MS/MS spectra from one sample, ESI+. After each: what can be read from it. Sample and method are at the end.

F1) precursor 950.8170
# MAIN PEAKS (> 20 %)
950.8163 [precursor]
# OTHER PEAKS (≤ 20 %)
339.2850, 577.5187 [C37H69O4+], 603.5349 [C39H71O4+], 629.5499 [C41H73O4+], 649.5195 [C43H69O4+], 651.5347 [C43H71O4+], 653.5508 [C43H73O4+], 677.5518 [C45H73O4+], 933.7900 [C61H105O6+ loss of NH3]
What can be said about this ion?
triacylglycerol; TG 58:7; C61H104O6; [M+NH4]+. Only the total of carbons and double bonds is known. tR 10.4 min.

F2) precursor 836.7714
# MAIN PEAKS (> 20 %)
537.4885 [C34H65O4+], 563.5042 [C36H67O4+], 836.7701 [precursor]
# OTHER PEAKS (≤ 20 %)
535.4725 [C34H63O4+], 549.4854 [C35H65O4+], 551.5035 [C35H67O4+], 565.5198 [C36H69O4+], 577.5201 [C37H69O4+], 579.5345 [C37H71O4+], 591.5354 [C38H71O4+]
Annotation?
Lipid: TG 49:1 (C52H98O6, [M+NH4]+). Only the total of carbons and double bonds is known. tR 10.5 min.

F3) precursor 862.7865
# MAIN PEAKS (> 20 %)
563.5035 [C36H67O4+], 565.5195 [C36H69O4+], 575.5039 [C37H67O4+], 577.5198 [C37H69O4+], 589.5193 [C38H69O4+], 603.5359 [C39H71O4+], 862.7847 [precursor]
# OTHER PEAKS (≤ 20 %)
561.4890 [C36H65O4+], 591.5340 [C38H71O4+], 845.7609 [C54H101O6+ loss of NH3]
Annotation?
triacylglycerol; TG 51:2; C54H100O6; [M+NH4]+. Sum composition; the individual chains are not resolved. tR 10.5 min.

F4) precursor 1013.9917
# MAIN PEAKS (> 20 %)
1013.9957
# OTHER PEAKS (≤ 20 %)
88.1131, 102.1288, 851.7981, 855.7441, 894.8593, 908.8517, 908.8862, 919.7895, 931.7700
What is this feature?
Unknown. tR 10.5 min.

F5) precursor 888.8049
# MAIN PEAKS (> 20 %)
589.5179 [C38H69O4+], 591.5335 [C38H71O4+], 601.5184 [C39H69O4+], 888.7979 [precursor]
# OTHER PEAKS (≤ 20 %)
575.5012 [C37H67O4+], 577.5177 [C37H69O4+], 587.5023 [C38H67O4+], 603.5344 [C39H71O4+], 615.5349 [C40H71O4+], 871.7739 [C56H103O6+ loss of NH3]
What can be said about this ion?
[M+NH4]+ of TG 53:3, C56H102O6 (rule-based lipid annotation). tR 10.5 min.

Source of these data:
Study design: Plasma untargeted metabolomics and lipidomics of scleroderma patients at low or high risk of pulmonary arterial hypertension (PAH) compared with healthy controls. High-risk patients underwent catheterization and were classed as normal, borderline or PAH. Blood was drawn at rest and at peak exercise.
Run type: pooled QC
Method: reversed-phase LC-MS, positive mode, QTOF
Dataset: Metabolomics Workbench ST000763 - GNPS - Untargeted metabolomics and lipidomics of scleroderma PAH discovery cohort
